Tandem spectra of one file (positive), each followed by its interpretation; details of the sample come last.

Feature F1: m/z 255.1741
**major (above 15% of base peak)** 107.086 [C8H11+] 135.081 [C9H11O+] 211.148 [C16H19+ loss of C2H4O] 255.174 [C18H23O+ (precursor)]
**minor (below 15%)** 79.055 [C6H7+] 93.070 [C7H9+] 105.070 [C8H9+] 109.065 [C7H9O+] 117.070 [C9H9+] 171.117 [C13H15+ loss of C5H8O] 173.132 [C13H17+ loss of C5H6O] 196.125 197.132 [C15H17+ loss of C3H6O] 213.164 [C16H21+ loss of C2H2O]
Annotation?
Ion formula C18H23O+; adduct and structure open. RT 10.6 min.

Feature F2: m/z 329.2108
**major (above 15% of base peak)** 79.055 [C6H7+] 81.070 [C6H9+] 91.055 [C7H7+] 93.070 [C7H9+] 105.070 [C8H9+] 107.086 [C8H11+] 119.086 [C9H11+] 121.101 131.086 [C10H11+] 149.096 [C10H13O+] 161.096 [C11H13O+] 173.096 [C12H13O+] 213.127 [C15H17O+] 297.184 [C20H25O2+ loss of CH4O]
What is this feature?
Ion formula C21H29O3+; adduct and structure open. RT 10.5 min.

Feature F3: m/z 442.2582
**major (above 15% of base peak)** 91.055 [C7H7+] 107.086 [C8H11+] 117.070 [C9H9+] 120.081 [C8H10N+] 131.086 [C10H11+] 135.081 [C9H11O+] 147.080 [C10H11O+] 161.096 [C11H13O+] 169.101 [C13H13+] 178.086 [C10H12NO2+] 181.101 [C14H13+] 291.174 [C21H23O+] 366.206 [C23H28NO3+ loss of C3H8O2] 384.217 [C23H30NO4+ loss of C3H6O]
What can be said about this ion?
Best ion formula, uncertain: C26H36NO5+. RT 10.5 min.

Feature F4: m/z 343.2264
**major (above 15% of base peak)** 79.055 [C6H7+] 81.070 [C6H9+] 91.055 [C7H7+] 93.070 [C7H9+] 95.086 [C7H11+] 105.070 [C8H9+] 109.065 [C7H9O+] 119.086 [C9H11+] 121.101 131.086 [C10H11+] 149.060 149.096 [C10H13O+] 325.216 343.226 [C22H31O3+ (precursor)]
Identity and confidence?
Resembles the [M+H]+ spectrum of dydrogesterone (CC(=O)C1CCC2C3C=CC4=CC(=O)CCC4(C)C3CCC12C, m/z 313.2162); the precursor differs by +CH2O. Likely C22H30O3, observed as [M+H]+. The scaffold is a hypothesis. RT 10.6 min.

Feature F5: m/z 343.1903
**major (above 15% of base peak)** 79.055 [C6H7+] 81.071 [C6H9+] 91.055 [C7H7+] 93.070 [C7H9+] 105.070 [C8H9+] 109.065 [C7H9O+] 119.086 [C9H11+] 131.086 [C10H11+] 145.101 [C11H13+] 149.060 149.096 [C10H13O+] 215.143 283.169 343.189 [C21H27O4+ (precursor)]
What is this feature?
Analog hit: Exemestane | C=C1CC2C(CCC3(C)C(=O)CCC23)C2(C)C=CC(=O)C=C12 | [M+H]+ | delta +46.0055 | +CH2O2. Formula C21H26O4, [M+H]+. The link is tentative. RT 10.6 min.

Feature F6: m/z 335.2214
**major (above 15% of base peak)** 163.075 [C10H11O2+] 261.185 [C17H25O2+ loss of C3H6O2] 317.211 [C20H29O3+ loss of H2O]
**minor (below 15%)** 81.070 [C6H9+] 93.070 [C7H9+] 95.086 [C7H11+] 107.086 [C8H11+] 111.081 [C7H11O+] 135.117 [C10H15+] 149.096 [C10H13O+] 175.112 [C12H15O+] 217.143 [C11H21O4+] 289.216 [C19H29O2+ loss of CH2O2] 335.221 [C20H31O4+ (precursor)]
Best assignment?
Ion formula C20H31O4+; adduct and structure open. RT 10.6 min.

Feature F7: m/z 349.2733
**major (above 15% of base peak)** 303.268 [C21H35O+ loss of CH2O2] 331.263 [C22H35O2+ loss of H2O]
**minor (below 15%)** 95.086 [C7H11+] 107.086 [C8H11+] 119.086 [C9H11+] 121.101 133.101 135.117 [C10H15+] 147.117 [C11H15+] 149.096 [C10H13O+] 151.112 [C10H15O+] 161.132 [C12H17+] 163.112 [C11H15O+] 175.148 [C13H19+]
What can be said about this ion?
Ion formula C22H37O3+; adduct and structure open. RT 10.7 min.
Possible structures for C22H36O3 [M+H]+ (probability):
CC=Cc1oc(CCCCCCCCCCCCC(=O)O)c(C)c1C (in silico) 6%
CCCC=Cc1oc(CCCCCCCCCCC(=O)O)c(C)c1C 6%
none of these 88%

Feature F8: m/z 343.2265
**major (above 15% of base peak)** 81.070 [C6H9+] 91.055 [C7H7+] 93.070 [C7H9+] 95.086 [C7H11+] 105.070 [C8H9+] 107.086 [C8H11+] 109.065 [C7H9O+] 117.070 [C9H9+] 119.086 [C9H11+] 131.086 [C10H11+] 137.096 [C9H13O+] 143.086 [C11H11+] 145.101 [C11H13+] 343.227 [C22H31O3+ (precursor)]
What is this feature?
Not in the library, but it fragments like dydrogesterone (CC(=O)C1CCC2C3C=CC4=CC(=O)CCC4(C)C3CCC12C) offset by +30.0106 = +CH2O. Likely C22H30O3, observed as [M+H]+. Treat the relationship as a lead only. RT 10.8 min.

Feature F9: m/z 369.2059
**major (above 15% of base peak)** 81.070 [C6H9+] 93.070 [C7H9+] 95.050 [C6H7O+] 105.070 [C8H9+] 107.050 [C7H7O+] 109.065 [C7H9O+] 155.085 [C12H11+] 159.080 [C11H11O+] 173.096 [C12H13O+] 197.096 [C14H13O+] 199.075 [C13H11O2+] 215.107 [C14H15O2+] 337.180 [C22H25O3+ loss of CH4O] 369.205 [C23H29O4+ (precursor)]
Which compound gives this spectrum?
Ion formula C23H29O4+; adduct and structure open. RT 10.5 min.

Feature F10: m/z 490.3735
**major (above 15% of base peak)** 104.107 [C5H14NO+] 132.102 [C6H14NO2+] 490.374 [C26H52NO7+ (precursor)]
**minor (below 15%)** 86.097
What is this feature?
Ion formula C26H52NO7+; adduct and structure open. RT 10.7 min.

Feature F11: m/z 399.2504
**major (above 15% of base peak)** 83.086 [C6H11+] 98.985 [H4O4P+] 101.097 [C6H13O+] 143.010 [C2H8O5P+] 199.073 [C6H16O5P+] 299.162 [C12H28O6P+]
**minor (below 15%)** 81.071 93.070 95.086 107.086 109.101 125.000 [C2H6O4P+] 135.080 399.254 [C18H40O7P+ (precursor)]
Best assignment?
Tentative: Tri(butoxyethyl)phosphate (C18H39O7P, [M+H]+), CCCCOCCOP(=O)(OCCOCCCC)OCCOCCCC, or a close isomer. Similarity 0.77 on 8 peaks. RT 10.5 min.

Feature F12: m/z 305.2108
**major (above 15% of base peak)** 81.070 [C6H9+] 91.055 [C7H7+] 93.070 [C7H9+] 105.070 [C8H9+] 111.044 [C6H7O2+] 115.076 [C6H11O2+] 117.070 [C9H9+] 119.086 [C9H11+] 129.055 [C6H9O3+] 131.086 [C10H11+] 145.101 [C11H13+] 147.117 [C11H15+] 157.101 [C12H13+] 273.185 [C18H25O2+ loss of CH4O]
Which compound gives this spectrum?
Ion formula C19H29O3+; adduct and structure open. RT 10.6 min.

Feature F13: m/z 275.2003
**major (above 15% of base peak)** 81.070 [C6H9+] 91.055 [C7H7+] 93.070 [C7H9+] 95.086 [C7H11+] 105.070 [C8H9+] 119.086 [C9H11+] 121.101 131.086 [C10H11+] 133.101 145.101 [C11H13+] 147.117 [C11H15+] 215.179 [C16H23+ loss of C2H4O2] 257.190 [C18H25O+ loss of H2O] 275.200 [C18H27O2+ (precursor)]
What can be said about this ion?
Ion formula C18H27O2+; adduct and structure open. RT 10.6 min.

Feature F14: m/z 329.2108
**major (above 15% of base peak)** 79.055 [C6H7+] 81.070 [C6H9+] 91.055 [C7H7+] 93.070 [C7H9+] 105.070 [C8H9+] 107.086 [C8H11+] 119.086 [C9H11+] 131.086 [C10H11+] 143.086 [C11H11+] 145.101 [C11H13+] 149.096 [C10H13O+] 213.127 [C15H17O+] 297.185 [C20H25O2+ loss of CH4O] 329.211 [C21H29O3+ (precursor)]
Annotation?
Ion formula C21H29O3+; adduct and structure open. RT 10.6 min.

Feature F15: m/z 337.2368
**major (above 15% of base peak)** 165.091 [C10H13O2+] 263.200 [C17H27O2+ loss of C3H6O2] 319.227 [C20H31O3+ loss of H2O]
**minor (below 15%)** 81.070 [C6H9+] 93.070 [C7H9+] 95.086 [C7H11+] 107.086 [C8H11+] 109.065 [C7H9O+] 109.101 [C8H13+] 135.117 [C10H15+] 151.112 [C10H15O+] 177.127 [C12H17O+] 305.212 [C19H29O3+ loss of CH4O] 337.236 [C20H33O4+ (precursor)]
Identity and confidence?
Ion formula C20H33O4+; adduct and structure open. RT 10.7 min.

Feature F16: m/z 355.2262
**major (above 15% of base peak)** 79.055 [C6H7+] 81.070 [C6H9+] 91.054 [C7H7+] 93.070 [C7H9+] 95.086 [C7H11+] 105.070 [C8H9+] 117.070 [C9H9+] 119.086 [C9H11+] 129.070 [C10H9+] 131.086 [C10H11+] 133.101 143.086 [C11H11+] 199.073 355.228 [C23H31O3+ (precursor)]
What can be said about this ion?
Ion formula C23H31O3+; adduct and structure open. RT 10.5 min.

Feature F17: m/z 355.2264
**major (above 15% of base peak)** 79.055 [C6H7+] 91.055 [C7H7+] 93.070 [C7H9+] 105.070 [C8H9+] 107.086 [C8H11+] 117.070 [C9H9+] 119.086 [C9H11+] 129.070 [C10H9+] 131.086 [C10H11+] 133.101 143.085 [C11H11+] 147.117 [C11H15+] 161.096 [C11H13O+] 175.112 [C12H15O+]
Which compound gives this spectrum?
Ion formula C23H31O3+; adduct and structure open. RT 10.6 min.

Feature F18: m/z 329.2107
**major (above 15% of base peak)** 81.070 [C6H9+] 91.055 [C7H7+] 93.070 [C7H9+] 105.070 [C8H9+] 107.086 [C8H11+] 109.065 [C7H9O+] 119.086 [C9H11+] 131.086 [C10H11+] 149.096 [C10H13O+] 187.112 [C13H15O+] 203.047 213.127 [C15H17O+] 297.184 [C20H25O2+ loss of CH4O] 329.211 [C21H29O3+ (precursor)]
Identity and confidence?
Ion formula C21H29O3+; adduct and structure open. RT 10.7 min.

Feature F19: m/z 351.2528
**major (above 15% of base peak)** 249.185 [C16H25O2+] 319.227 [C20H31O3+ loss of CH4O] 351.252 [C21H35O4+ (precursor)]
**minor (below 15%)** 81.070 [C6H9+] 93.070 [C7H9+] 95.086 [C7H11+] 105.070 [C8H9+] 107.086 [C8H11+] 109.102 [C8H13+] 119.086 [C9H11+] 121.101 133.101 149.096 [C10H13O+] 151.112 [C10H15O+]
Which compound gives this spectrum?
Ion formula C21H35O4+; adduct and structure open. RT 10.6 min.

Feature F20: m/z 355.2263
**major (above 15% of base peak)** 79.055 [C6H7+] 91.055 [C7H7+] 93.070 [C7H9+] 105.070 [C8H9+] 117.070 [C9H9+] 119.086 [C9H11+] 129.070 [C10H9+] 131.086 [C10H11+] 133.101 135.080 [C9H11O+] 147.117 [C11H15+] 157.101 [C12H13+] 175.015 175.112 [C12H15O+]
Which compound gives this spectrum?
Ion formula C23H31O3+; adduct and structure open. RT 10.7 min.

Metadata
Source given for the study: environmental samples
Instrument: Q Exactive
This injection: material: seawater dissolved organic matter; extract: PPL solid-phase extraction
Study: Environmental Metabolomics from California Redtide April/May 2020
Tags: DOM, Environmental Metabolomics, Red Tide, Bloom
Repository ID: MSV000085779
